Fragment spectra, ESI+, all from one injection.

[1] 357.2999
+++ (> 40 %) | 81.0693 [C6H9+] 93.0694 [C7H9+] 95.0856 [C7H11+] 109.1010 [C8H13+] 121.1001 [C9H13+] 131.0020 135.1164 [C10H15+] 156.0356 247.2412 [C18H31+ (C3H10O4 lost)] 265.2527 [C18H33O+ (C3H8O3 lost)]
++ (10–40 %) | 107.0844 [C8H11+] 149.1324 [C11H17+] 293.0523 339.2901 [C21H39O3+ (H2O lost)]
Assignment: Level 3: C21H40O4 | [M+H]+ | MG 18:1 or isomer. Double-bond position and branching are not determined. Compound class: monoacylglycerol. RT = 6.6 min

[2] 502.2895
+++ (> 40 %) | 459.2471 [C21H41NaO7P+ (C2H5N lost)]
++ (10–40 %) | 195.0027 [C3H9NaO6P+] 339.2890 441.2378 [C21H39NaO6P+ (C2H7NO lost)] 460.2511 475.2124
+ (≤ 10 %) | 120.9660 340.2928 379.2803 [C21H40NaO4+ (C2H6NO3P lost)] 442.2391 457.2024 461.2526 476.2142 502.2898 [C23H46NNaO7P+ precursor]
Assignment: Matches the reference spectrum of LPE 18:1: C23H46NO7P, ion [M+Na]+. Belongs to lysophosphatidylethanolamine. RT = 6.7 min

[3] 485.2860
+++ (> 40 %) | 313.2735 [C19H37O3+ (C3H9O6P lost)]
++ (10–40 %) | 155.0099 [C3H8O5P+] 314.2767
+ (≤ 10 %) | 98.9838 173.0211 [C3H10O6P+] 239.2370 [C16H31O+] 315.2798
Assignment: C22H45O9P, seen as [M+H]+: LPG 16:0. Belongs to lysophosphatidylglycerol. RT = 6.7 min

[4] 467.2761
+++ (> 40 %) | 155.0108 [C3H8O5P+] 313.2722 [C19H37O3+ (C3H7O5P lost)]
++ (10–40 %) | 98.9834 [H4O4P+] 314.2741 327.2870 [C20H39O3+ (C2H5O5P lost)]
+ (≤ 10 %) | 85.1004 [C6H13+] 95.0856 [C7H11+] 96.0881 109.1017 [C8H13+] 135.0031 137.0027 229.0443 239.2404 322.3047
Assignment: The ion is C22H44O8P+. Class: Glycerophospholipids. RT = 6.7 min

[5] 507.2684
+++ (> 40 %) | 176.9918 [C3H7NaO5P+] 195.0027 [C3H9NaO6P+] 313.2726 [C19H37O3+ (C3H8NaO6P lost)] 507.2674 [C22H45NaO9P+ precursor]
++ (10–40 %) | 269.0381 314.2778 415.2202 [C19H37NaO6P+ (C3H8O3 lost)] 433.2313 [C19H39NaO7P+ (C3H6O2 lost)] 489.2551
+ (≤ 10 %) | 95.0852 196.0034 315.2812 353.2648 [C19H38NaO4+ (C3H7O5P lost)] 416.2263
Assignment: Lipid LPG 16:0 (C22H45O9P, [M+Na]+); chains and positions are not fixed. RT = 6.7 min

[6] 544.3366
+++ (> 40 %) | 485.2633 [C23H43NaO7P+ (C3H9N lost)]
++ (10–40 %) | 104.1067 [C5H14NO+] 146.9818 [C2H5NaO4P+] 339.2893 [C21H39O3+] 486.2669 544.3362 [C26H52NNaO7P+ precursor]
+ (≤ 10 %) | 86.0964 [C5H12N+] 340.2932 487.2694
Assignment: Level 3: C26H52NO7P | [M+Na]+ | LPC 18:1 or isomer. (lysophosphatidylcholine). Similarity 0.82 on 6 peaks. RT = 6.8 min

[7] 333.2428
+++ (> 40 %) | 145.0647 [C10H9O+ (C11H24O2 lost)] 177.0907 [C11H13O2+ (C10H20O lost)]
++ (10–40 %) | 117.0697 [C9H9+] 137.0596 [C8H9O2+ (C13H24O lost)] 162.0676 [C10H10O2+•]
+ (≤ 10 %) | 115.0533 [C9H7+] 123.0440 [C7H7O2+] 143.0487 [C10H7O+ (C11H26O2 lost)] 146.0694 163.0753 [C10H11O2+ (C11H22O lost)] 175.0759 [C11H11O2+ (C10H22O lost)] 178.0955 189.0889 331.3100
Assignment: The ion is C21H33O3+. RT = 6.8 min

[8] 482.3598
+++ (> 40 %) | 104.1063 [C5H14NO+] 184.0730 [C5H15NO4P+]
++ (10–40 %) | 125.0011 176.9914 181.0273 240.1009 443.2535 480.3464 482.3571 [C24H53NO6P+ precursor]
+ (≤ 10 %) | 86.0967 105.1093 166.0636 313.2694 339.2896
Assignment: Tentative: LPC O-16:0 (C24H52NO6P, [M+H]+). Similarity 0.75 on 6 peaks. RT = 6.8 min

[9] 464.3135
+++ (> 40 %) | 292.3010 [C20H38N+ (C3H9O6P lost)]
++ (10–40 %) | 155.0117 293.3024 310.3110 [C20H40NO+ (C3H7O5P lost)] 464.3126 [C23H47NO6P+ precursor]
+ (≤ 10 %) | 81.0709 [C6H9+] 95.0859 [C7H11+] 98.9848 [H4O4P+] 123.1161 140.0677 311.3125 390.2745 [C20H41NO4P+ (C3H6O2 lost)] 430.2365 448.2520
Assignment: Ion C23H47NO6P+, likely [M+H]+ of C23H46NO6P; structure open. Class: Glycerophospholipids. RT = 6.8 min.
Chance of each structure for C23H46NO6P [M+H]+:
CCCCCC=CCC=CCCCCCCCCNCCOP(=O)(O)OCC(O)CO (in silico) 14%
not listed 86%

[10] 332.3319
+++ (> 40 %) | 91.0539 [C7H7+] 240.2685 [C16H34N+ (C7H8 lost)] 332.3325 [C23H42N+ precursor]
++ (10–40 %) | 92.0601 241.2689
Assignment: Benzyl-dimethyl-tetradecylammonium, CCCCCCCCCCCCCC[N+](C)(C)Cc1ccccc1 or a close isomer (C23H42N, [M]+). Class: Benzene and substituted derivatives. RT = 6.9 min.
Chance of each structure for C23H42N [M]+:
Benzyl-dimethyl-tetradecylammonium, CCCCCCCCCCCCCC[N+](C)(C)Cc1ccccc1 97%
not listed 3%

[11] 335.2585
+++ (> 40 %) | 123.0437 [C7H7O2+] 335.2571 [C21H35O3+ precursor]
++ (10–40 %) | 149.0596 [C9H9O2+ (C12H26O lost)] 163.0753 [C10H11O2+ (C11H24O lost)]
+ (≤ 10 %) | 109.1018 [C8H13+] 111.0464 124.0479 127.1112 [C8H15O+] 137.0605 [C8H9O2+ (C13H26O lost)] 164.0787 177.0901 [C11H13O2+ (C10H22O lost)] 317.2520
Assignment: The ion is C21H35O3+. RT = 7.0 min.
Chance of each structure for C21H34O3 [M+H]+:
1-(3,5-Dihydroxyphenyl)-2-pentadecanone, CCCCCCCCCCCCCC(=O)Cc1cc(O)cc(O)c1 12%
CC(=O)CCCCCCCCCCCCCc1cc(O)cc(O)c1 (in silico) 3%
not listed 85%

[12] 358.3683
+++ (> 40 %) | 358.3680 [C22H48NO2+ precursor]
++ (10–40 %) | 340.3578 [C22H46NO+ (H2O lost)]
+ (≤ 10 %) | 88.0770 95.0483 95.0844 [C7H11+] 106.0857 [C4H12NO2+] 123.0447 149.0601 161.0600 163.0733 173.0594 175.0752 314.3404 [C20H44NO+ (C2H4O lost)] 341.3627
Assignment: Ion formula probably C22H48NO2+. RT = 7.0 min.
Chance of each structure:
Stearyldiethanolamine, CCCCCCCCCCCCCCCCCCN(CCO)CCO as [M+H]+ 11%
behenic-acid, CCCCCCCCCCCCCCCCCCCCCC(=O)O as [M+NH4]+ 7%
2-[2-hydroxyethyl(16-methylheptadecyl)amino]ethanol, CC(C)CCCCCCCCCCCCCCCN(CCO)CCO as [M+H]+ 3%
not listed 79%

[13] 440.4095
+++ (> 40 %) | 283.2636 [C18H35O2+ (C9H19NO lost)] 340.3213 [C21H42NO2+ (C6H12O lost)] 440.4078 [C27H54NO3+ precursor]
++ (10–40 %) | 102.0909 [C5H12NO+] 284.2668 300.2897 [C18H38NO2+ (C9H16O lost)] 341.3257
+ (≤ 10 %) | 85.0639 95.0853 [C7H11+] 123.1161 [C9H15+] 155.0112 339.2896 [C21H39O3+ (C6H15N lost)] 384.3492
Assignment: Ion C27H54NO3+, likely [M+H]+ of C27H53NO3; structure open. Class: Fatty Acyls. RT = 7.1 min.
Chance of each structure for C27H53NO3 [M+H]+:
CCCCCCCCCCCCCCCC(=O)OCCN1C(C)(C)CC(O)CC1(C)C (in silico) 21%
not listed 79%

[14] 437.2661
+++ (> 40 %) | 98.9842 [H4O4P+] 155.0108 [C3H8O5P+] 339.2892 [C21H39O3+ (H3PO4 lost)]
++ (10–40 %) | 121.1008 [C9H13+] 135.1166 [C10H15+] 247.2429 [C18H31+ (C3H11O7P lost)] 265.2531 [C18H33O+ (C3H9O6P lost)] 340.2929
+ (≤ 10 %) | 81.0703 [C6H9+] 95.0851 [C7H11+] 97.1008 [C7H13+] 109.1013 [C8H13+] 173.0208 [C3H10O6P+] 266.2553
Assignment: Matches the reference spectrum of LPA 18:1: C21H41O7P, ion [M+H]+. Class: lysophosphatidic acid. RT = 7.2 min

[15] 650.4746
+++ (> 40 %) | 509.4562 [C32H61O4+ (C2H8NO4P lost)]
++ (10–40 %) | 510.4588 543.1921 599.2523
+ (≤ 10 %) | 95.0851 [C7H11+] 109.1004 123.1176 [C9H15+] 181.0269 211.2062 [C14H27O+] 239.2338 313.1175 369.1811 487.1314 511.4630
Assignment: PE 29:0, C34H68NO8P, [M+H]+; phosphatidylethanolamine by its class-specific fragments. Only the total of carbons and double bonds is known. RT = 7.2 min

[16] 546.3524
+++ (> 40 %) | 487.2794 [C23H45NaO7P+ (C3H9N lost)]
++ (10–40 %) | 104.1068 [C5H14NO+] 146.9818 [C2H5NaO4P+] 341.3053 [C21H41O3+] 488.2826 546.3518 [C26H54NNaO7P+ precursor]
+ (≤ 10 %) | 489.2849
Assignment: C26H54NO7P, seen as [M+Na]+: LPC 18:0. (lysophosphatidylcholine). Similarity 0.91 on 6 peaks. RT = 7.3 min

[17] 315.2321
+++ (> 40 %) | 123.0439 [C7H7O2+ (C14H24 lost)] 163.0754 [C10H11O2+ (C11H20 lost)]
++ (10–40 %) | 79.0539 [C6H7+] 81.0698 [C6H9+] 95.0852 [C7H11+] 149.0596 [C9H9O2+ (C12H22 lost)]
+ (≤ 10 %) | 67.0541 91.0540 [C7H7+] 93.0699 [C7H9+] 109.1010 [C8H13+] 124.0473 135.0802 [C9H11O+ (C12H20O lost)] 137.0597 [C8H9O2+ (C13H22 lost)] 177.0910 [C11H13O2+ (C10H18 lost)]
Assignment: Putatively 5-(8,11,14-pentadecatrienyl)resorcinol (C21H30O2, [M+H]+): C=CCC=CCC=CCCCCCCCc1cc(O)cc(O)c1 Chain isomers are possible. Belongs to Phenols. RT = 7.3 min

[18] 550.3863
+++ (> 40 %) | 184.0738 [C5H15NO4P+]
++ (10–40 %) | 104.1068 [C5H14NO+] 550.3874 [C28H57NO7P+ precursor]
+ (≤ 10 %) | 86.0963 124.9998 [C2H6O4P+] 185.0766 258.1100 [C8H21NO6P+] 495.2408 532.3770 [C28H55NO6P+ (H2O lost)]
Assignment: lysophosphatidylcholine; LPC 20:1; C28H56NO7P; [M+H]+. RT = 7.4 min

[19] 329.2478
+++ (> 40 %) | 137.0596 [C8H9O2+ (C14H24 lost)]
++ (10–40 %) | 163.0755 [C10H11O2+ (C12H22 lost)] 177.0914 [C11H13O2+ (C11H20 lost)]
+ (≤ 10 %) | 79.0543 [C6H7+] 81.0694 [C6H9+] 93.0697 [C7H9+] 95.0855 [C7H11+] 109.0644 125.0599 [C7H9O2+] 138.0634 151.0754
Assignment: The ion is C22H33O2+. RT = 7.4 min.
Chance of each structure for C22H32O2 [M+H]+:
C=CCC=CCC=CCCCCCCCc1cc(O)c(C)c(O)c1 6%
CC(C)=CCCC(C)=CCCC1(C)CCc2c(O)cc(C)cc2O1 5%
Grifolin, CC(C)=CCCC(C)=CCCC(C)=CCc1c(O)cc(C)cc1O 4%
Neogrifolin, CC(C)=CCCC(C)=CCCC(C)=CCc1c(C)cc(O)cc1O 3%
not listed 82%

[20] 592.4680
+++ (> 40 %) | 104.1071 [C5H14NO+] 184.0734 [C5H15NO4P+] 592.4697 [C32H67NO6P+ precursor]
+ (≤ 10 %) | 86.0964 [C5H12N+] 105.1096 124.9993 [C2H6O4P+] 166.0601 334.2480 352.2584 473.3037 589.4330
Assignment: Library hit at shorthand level: LPC O-24:1 | C32H66NO6P | [M+H]+. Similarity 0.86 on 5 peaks. RT = 7.5 min

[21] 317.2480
+++ (> 40 %) | 123.0441 [C7H7O2+ (C14H26 lost)]
++ (10–40 %) | 149.0598 [C9H9O2+ (C12H24 lost)] 163.0756 [C10H11O2+ (C11H22 lost)]
+ (≤ 10 %) | 81.0697 [C6H9+] 95.0857 [C7H11+] 124.0474 137.0598 [C8H9O2+ (C13H24 lost)] 177.0914 [C11H13O2+ (C10H20 lost)]
Assignment: The ion is C21H33O2+. RT = 7.6 min

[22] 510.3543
+++ (> 40 %) | 369.3360 [C23H45O3+ (C2H8NO4P lost)]
++ (10–40 %) | 338.3410 [C22H44NO+ (C3H9O6P lost)] 370.3398
+ (≤ 10 %) | 155.0096 [C3H8O5P+] 339.3491 371.3406
Assignment: Level 3: LPE 20:0 | C25H52NO7P | [M+H]+. RT = 7.7 min

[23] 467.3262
+++ (> 40 %) | 188.0697 [C11H10NO2+]
++ (10–40 %) | 132.0792 146.0600 [C9H8NO+] 159.0922 [C10H11N2+] 189.0757 205.0998 [C16H13+]
+ (≤ 10 %) | 118.0623 130.0652 [C9H8N+] 144.0796 [C10H10N+] 147.0617 160.0930 170.0602 [C11H8NO+]
Assignment: FA 18:2 amide of tryptophan, C29H42N2O3, [M+H]+ (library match). RT = 7.8 min

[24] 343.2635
+++ (> 40 %) | 123.0442 [C7H7O2+] 149.0592 [C9H9O2+ (C14H26 lost)] 163.0752 [C10H11O2+ (C13H24 lost)]
++ (10–40 %) | 81.0697 [C6H9+] 95.0853 [C7H11+] 109.1012 [C8H13+] 137.0602 [C8H9O2+] 177.0912 [C11H13O2+ (C12H22 lost)]
+ (≤ 10 %) | 67.0541 [C5H7+] 79.0542 [C6H7+] 91.0544 [C7H7+] 93.0698 [C7H9+] 124.0478 283.2623
Assignment: The ion is C23H35O2+. RT = 7.8 min.
Chance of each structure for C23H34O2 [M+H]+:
3-heptadeca-8,11,14-trienylbenzene-1,2-diol, CCC=CCC=CCC=CCCCCCCCc1cccc(O)c1O 40%
C=CCCCC=CC=CCCCCCCCCc1cc(O)cc(O)c1 4%
CCC=CCC=CCC=CCCCCCCCc1ccc(O)c(O)c1 (in silico) 4%
not listed 52%

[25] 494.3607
+++ (> 40 %) | 322.3472 [C22H44N+ (C3H9O6P lost)]
++ (10–40 %) | 323.3511 340.3579 [C22H46NO+ (C3H7O5P lost)] 494.3605 [C25H53NO6P+ precursor]
+ (≤ 10 %) | 84.0817 140.0695 155.0098 [C3H8O5P+] 341.3584 420.3268 476.3504 [C25H51NO5P+ (H2O lost)]
Assignment: C25H52NO6P, seen as [M+H]+: LPE O-20:1. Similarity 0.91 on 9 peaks. RT = 7.9 min

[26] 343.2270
+++ (> 40 %) | 81.0698 [C6H9+] 95.0855 [C7H11+] 109.1013 [C8H13+] 133.0282 [C8H5O2+] 133.0647 [C9H9O+] 147.0802 [C10H11O+ (C12H20O2 lost)] 151.0391 [C8H7O3+ (C14H24 lost)] 161.0594 [C10H9O2+ (C12H22O lost)] 173.0599 [C11H9O2+ (C11H22O lost)]
++ (10–40 %) | 93.0700 [C7H9+] 145.0648 [C10H9O+ (C12H22O2 lost)] 159.0440 [C10H7O2+ (C12H24O lost)] 175.0754 [C11H11O2+ (C11H20O lost)] 325.2158 [C22H29O2+ (H2O lost)]
Assignment: Putatively 2-Hydroxy-6-[(8Z,11Z)-8,11,14-pentadecatrien-1-yl]benzoic acid (C22H30O3, [M+H]+): C=CCC=CCC=CCCCCCCCc1cccc(O)c1C(=O)O Chain isomers are possible. RT = 8.0 min

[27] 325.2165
+++ (> 40 %) | 121.1012 [C9H13+] 133.0646 [C9H9O+ (C13H20O lost)] 145.0658 [C10H9O+ (C12H20O lost)] 147.0807 [C10H11O+ (C12H18O lost)] 325.2170 [C22H29O2+ precursor]
++ (10–40 %) | 93.0700 [C7H9+] 105.0699 [C8H9+] 107.0857 [C8H11+] 119.0855 [C9H11+] 121.0643 [C8H9O+] 135.0440 [C8H7O2+ (C14H22 lost)] 135.1167 [C10H15+ (C12H14O2 lost)] 159.0806 [C11H11O+ (C11H18O lost)] 175.0764 [C11H11O2+ (C11H18 lost)]
Assignment: The ion is C22H29O2+. Co-elutes with scan 26, which gives this ion as a fragment: possibly formed in the source. RT = 8.0 min

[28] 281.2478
+++ (> 40 %) | 81.0697 [C6H9+] 83.0854 [C6H11+ (C12H22O2 lost)] 93.0697 [C7H9+ (C11H24O2 lost)] 95.0853 [C7H11+ (C11H22O2 lost)] 97.1004 [C7H13+ (C11H20O2 lost)] 105.0689 [C8H9+ (C10H24O2 lost)] 107.0849 [C8H11+ (C10H22O2 lost)] 109.1014 [C8H13+ (C10H20O2 lost)] 119.0848 [C9H11+ (C9H22O2 lost)] 121.1006 [C9H13+ (C9H20O2 lost)] 133.1012 [C10H13+ (C8H20O2 lost)] 147.1171 [C11H15+ (C7H18O2 lost)]
++ (10–40 %) | 69.0696 [C5H9+] 91.0538 [C7H7+ (C11H26O2 lost)]
Assignment: The ion is C18H33O2+. Class: Fatty Acyls. RT = 8.0 min

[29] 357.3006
+++ (> 40 %) | 81.0696 [C6H9+] 83.0855 [C6H11+] 95.0853 [C7H11+] 109.1016 [C8H13+] 121.1010 [C9H13+] 135.1162 [C10H15+] 149.1320 [C11H17+] 265.2531 [C18H33O+ (C3H8O3 lost)]
++ (10–40 %) | 79.0540 [C6H7+] 93.0701 [C7H9+] 97.1013 [C7H13+] 107.0849 [C8H11+] 247.2417 [C18H31+ (C3H10O4 lost)] 339.2891 [C21H39O3+ (H2O lost)]
Assignment: C21H40O4, seen as [M+H]+: MG 18:1. RT = 8.0 min

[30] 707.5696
+++ (> 40 %) | 566.5502 [C36H72NO3+ (C2H8NO4P lost)] 567.5537
++ (10–40 %) | 340.3214 [C21H42NO2+] 564.5350 [C36H70NO3+ (C2H10NO4P lost)]
+ (≤ 10 %) | 184.0737 [C5H15NO4P+] 322.3108 548.5407 [C36H70NO2+ (C2H10NO5P lost)] 565.5385 568.5564
Assignment: The ion is C38H80N2O7P+. Class: Organic phosphoric acids and derivatives. RT = 8.1 min

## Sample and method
Sample origin: Homo sapiens
Acquired on: maXis
Study design: Saliva from ten healthy volunteers was collected at nine time points over a day, with some time points taken before and after tooth brushing. The study profiles saliva metabolite variation over time and with brushing.
Preparation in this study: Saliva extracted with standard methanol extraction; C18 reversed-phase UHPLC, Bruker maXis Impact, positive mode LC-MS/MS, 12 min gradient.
Treatment: before tooth brushing
Extract: methanol
Time: time point 8
Material: saliva
Title: SEED - Saliva Metabolomics
